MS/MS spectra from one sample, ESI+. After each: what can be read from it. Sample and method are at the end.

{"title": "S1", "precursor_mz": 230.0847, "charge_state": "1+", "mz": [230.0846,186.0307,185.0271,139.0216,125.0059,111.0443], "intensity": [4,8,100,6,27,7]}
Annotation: Ion formula probably C10H16NO3S+. Observed at 0.5 min.
Peaks:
- 230.0846: C10H16NO3S+ (precursor)
- 185.0271: C8H9O3S+ (loss of C2H7N)
- 139.0216: C7H7OS+ (loss of C3H9NO2)
- 125.0059: C6H5OS+
- 111.0443: C6H7O2+

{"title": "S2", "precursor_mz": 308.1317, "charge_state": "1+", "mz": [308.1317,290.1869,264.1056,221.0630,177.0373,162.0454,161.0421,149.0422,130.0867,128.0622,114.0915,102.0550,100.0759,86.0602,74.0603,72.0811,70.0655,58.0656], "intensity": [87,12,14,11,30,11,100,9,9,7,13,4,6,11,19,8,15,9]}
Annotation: Ion C16H22NO3S+, likely [M+H]+ of C16H21NO3S; structure open. Class: Benzothiophenes. Observed at 2.1 min.
Peaks:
- 308.1317: C16H22NO3S+ (precursor)
- 264.1056: C14H18NO2S+ (loss of C2H4O)
- 221.0630: C12H13O2S+ (loss of C4H9NO)
- 177.0373: C10H9OS+
- 161.0421: C10H9S+
- 149.0422: C9H9S+
- 130.0867: C6H12NO2+
- 114.0915: C6H12NO+
- 102.0550: C4H8NO2+
- 100.0759: C5H10NO+
- 86.0602: C4H8NO+
- 74.0603: C3H8NO+
- 72.0811: C4H10N+
- 70.0655: C4H8N+
- 58.0656: C3H8N+

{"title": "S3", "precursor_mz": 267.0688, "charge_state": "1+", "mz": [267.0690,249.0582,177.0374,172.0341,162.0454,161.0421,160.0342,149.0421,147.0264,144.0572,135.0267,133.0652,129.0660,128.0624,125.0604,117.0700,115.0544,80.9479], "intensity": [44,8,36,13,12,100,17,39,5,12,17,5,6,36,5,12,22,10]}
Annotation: Ion formula probably C13H15O4S+. Observed at 2.7 min.
Peaks:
- 267.0690: C13H15O4S+ (precursor)
- 249.0582: C13H13O3S+ (loss of H2O)
- 177.0374: C10H9OS+ (loss of C3H6O3)
- 172.0341: C11H8S+•
- 161.0421: C10H9S+
- 160.0342: C10H8S+•
- 149.0421: C9H9S+
- 147.0264: C9H7S+
- 144.0572: C10H8O+•
- 135.0267: C8H7S+
- 133.0652: C9H9O+
- 128.0624: C10H8+•
- 125.0604: C7H9O2+
- 117.0700: C9H9+
- 115.0544: C9H7+

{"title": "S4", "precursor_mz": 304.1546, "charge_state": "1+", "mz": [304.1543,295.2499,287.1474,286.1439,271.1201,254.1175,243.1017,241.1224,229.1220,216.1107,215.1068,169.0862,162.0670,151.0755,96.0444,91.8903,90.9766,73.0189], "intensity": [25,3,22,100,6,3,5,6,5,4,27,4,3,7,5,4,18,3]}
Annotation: Ion C17H22NO4+, likely [M+H]+ of C17H21NO4; structure open. Observed at 3.1 min.
Peaks:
- 304.1543: C17H22NO4+ (precursor)
- 286.1439: C17H20NO3+ (loss of H2O)
- 243.1017: C15H15O3+ (loss of C2H7NO)
- 241.1224: C16H17O2+ (loss of CH5NO2)
- 229.1220: C15H17O2+ (loss of C2H5NO2)
- 215.1068: C14H15O2+ (loss of C3H7NO2)
- 151.0755: C9H11O2+
- 96.0444: C5H6NO+

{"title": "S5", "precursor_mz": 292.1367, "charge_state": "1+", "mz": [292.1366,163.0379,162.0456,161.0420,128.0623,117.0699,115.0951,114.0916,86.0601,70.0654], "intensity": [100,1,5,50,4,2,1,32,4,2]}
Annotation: [M+H]+, C16H21NO2S, OC1CN(CCCOCCc2ccc3sccc3c2)C1, Edonerpic [level 2]. Class: Organoheterocyclic compounds / Benzothiophenes. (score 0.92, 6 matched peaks). Observed at 3.2 min.
Peaks:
- 292.1366: C16H22NO2S+ (precursor)
- 161.0420: C10H9S+ (*CCc1ccc2sccc2c1)
- 117.0699: C9H9+
- 114.0916: C6H12NO+ (*CCCN1CC(O)C1)
- 86.0601: C4H8NO+ (*CN1CC(O)C1)
- 70.0654: C4H8N+

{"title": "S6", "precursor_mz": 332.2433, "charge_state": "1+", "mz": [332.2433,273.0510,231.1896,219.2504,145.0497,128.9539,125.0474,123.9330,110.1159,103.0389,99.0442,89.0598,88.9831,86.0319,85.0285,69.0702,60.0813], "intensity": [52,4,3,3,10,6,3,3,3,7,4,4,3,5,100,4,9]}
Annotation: [M+H]+ of CAR 10:0;O, C17H33NO5 (rule-based lipid annotation). Observed at 3.4 min.
Peaks:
- 332.2433: C17H34NO5+ (precursor)
- 145.0497: C6H9O4+
- 103.0389: C4H7O3+
- 85.0285: C4H5O2+
- 60.0813: C3H10N+

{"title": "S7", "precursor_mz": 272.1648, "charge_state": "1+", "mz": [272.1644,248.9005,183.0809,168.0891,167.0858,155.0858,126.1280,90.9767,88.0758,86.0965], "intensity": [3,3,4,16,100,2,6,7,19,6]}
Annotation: C17H21NO2, seen as [M+H]+; assigned to Diphenhydramine-N-oxide, C[N+](C)([O-])CCOC(c1ccccc1)c1ccccc1. Class: Benzene and substituted derivatives. Observed at 3.5 min.
Ranked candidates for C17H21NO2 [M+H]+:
- Diphenhydramine-N-oxide, C[N+](C)([O-])CCOC(c1ccccc1)c1ccccc1, p=0.91
- not listed, p=0.09
Peaks:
- 272.1644: C17H22NO2+ (precursor)
- 167.0858: C13H11+ (*C(c1ccccc1)c1ccccc1)
- 126.1280: C8H16N+
- 88.0758: C4H10NO+ (*CC[N+](C)(C)[O-])
- 86.0965: C5H12N+

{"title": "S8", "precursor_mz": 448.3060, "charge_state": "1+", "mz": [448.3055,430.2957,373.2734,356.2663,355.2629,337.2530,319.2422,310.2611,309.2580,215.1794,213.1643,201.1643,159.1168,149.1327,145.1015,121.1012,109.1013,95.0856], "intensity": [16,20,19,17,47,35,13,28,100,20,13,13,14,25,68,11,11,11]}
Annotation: Ion formula C26H42NO5+; adduct and structure open. Class: Steroids and steroid derivatives. Observed at 4.2 min.
Peaks:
- 448.3055: C26H42NO5+ (precursor)
- 430.2957: C26H40NO4+ (loss of H2O)
- 373.2734: C24H37O3+ (loss of C2H5NO2)
- 355.2629: C24H35O2+ (loss of C2H7NO3)
- 337.2530: C24H33O+
- 319.2422: C24H31+
- 309.2580: C23H33+
- 215.1794: C16H23+
- 213.1643: C16H21+
- 201.1643: C15H21+
- 159.1168: C12H15+
- 149.1327: C11H17+
- 145.1015: C11H13+
- 121.1012: C9H13+
- 109.1013: C8H13+
- 95.0856: C7H11+

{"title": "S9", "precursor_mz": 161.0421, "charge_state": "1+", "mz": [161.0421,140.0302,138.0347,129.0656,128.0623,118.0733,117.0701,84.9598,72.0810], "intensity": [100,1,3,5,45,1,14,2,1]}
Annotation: Ion C10H9S+, likely [M+H]+ of C10H8S; structure open. Observed at 4.2 min.
Ranked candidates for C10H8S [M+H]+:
- 2-Naphthalenethiol, Sc1ccc2ccccc2c1, p=0.25
- 3-phenylthiophene, c1ccc(-c2ccsc2)cc1, p=0.06
- 2-phenylthiophene, c1ccc(-c2cccs2)cc1, p=0.04
- not listed, p=0.65
Peaks:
- 161.0421: C10H9S+ (precursor)
- 128.0623: C10H8+•
- 117.0701: C9H9+ (loss of CS)

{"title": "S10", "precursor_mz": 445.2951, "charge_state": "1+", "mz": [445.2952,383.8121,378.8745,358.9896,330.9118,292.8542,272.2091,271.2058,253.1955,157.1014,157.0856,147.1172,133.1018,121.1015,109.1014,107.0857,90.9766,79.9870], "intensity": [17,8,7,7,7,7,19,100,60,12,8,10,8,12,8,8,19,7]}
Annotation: Ion C27H41O5+, likely [M+H]+ of C27H40O5; structure open. Class: Steroids and steroid derivatives. Observed at 5.5 min.
Peaks:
- 445.2952: C27H41O5+ (precursor)
- 271.2058: C19H27O+
- 253.1955: C19H25+
- 157.1014: C12H13+
- 157.0856: C8H13O3+
- 147.1172: C11H15+
- 133.1018: C10H13+
- 121.1015: C9H13+
- 109.1014: C8H13+
- 107.0857: C8H11+

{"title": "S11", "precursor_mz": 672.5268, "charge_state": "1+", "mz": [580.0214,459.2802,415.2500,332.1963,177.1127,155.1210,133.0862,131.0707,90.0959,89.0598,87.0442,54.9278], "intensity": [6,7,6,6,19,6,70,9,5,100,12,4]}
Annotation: Ion C34H74NO11+, likely [M+NH4]+ of C34H70O11; structure open. Class: Organooxygen compounds. Observed at 6.5 min.
Ranked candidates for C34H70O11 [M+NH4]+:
- CCCCCCCCCCCCCCOCCOCCOCCOCCOCCOCCOCCOCCOCCOCCO, p=0.28
- CCCCCCCCCCCCC(C)OCCOCCOCCOCCOCCOCCOCCOCCOCCOCCO (in silico), p=0.05
- not listed, p=0.67
Peaks:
- 459.2802: C20H43O11+
- 177.1127: C8H17O4+
- 133.0862: C6H13O3+
- 131.0707: C6H11O3+
- 89.0598: C4H9O2+
- 87.0442: C4H7O2+

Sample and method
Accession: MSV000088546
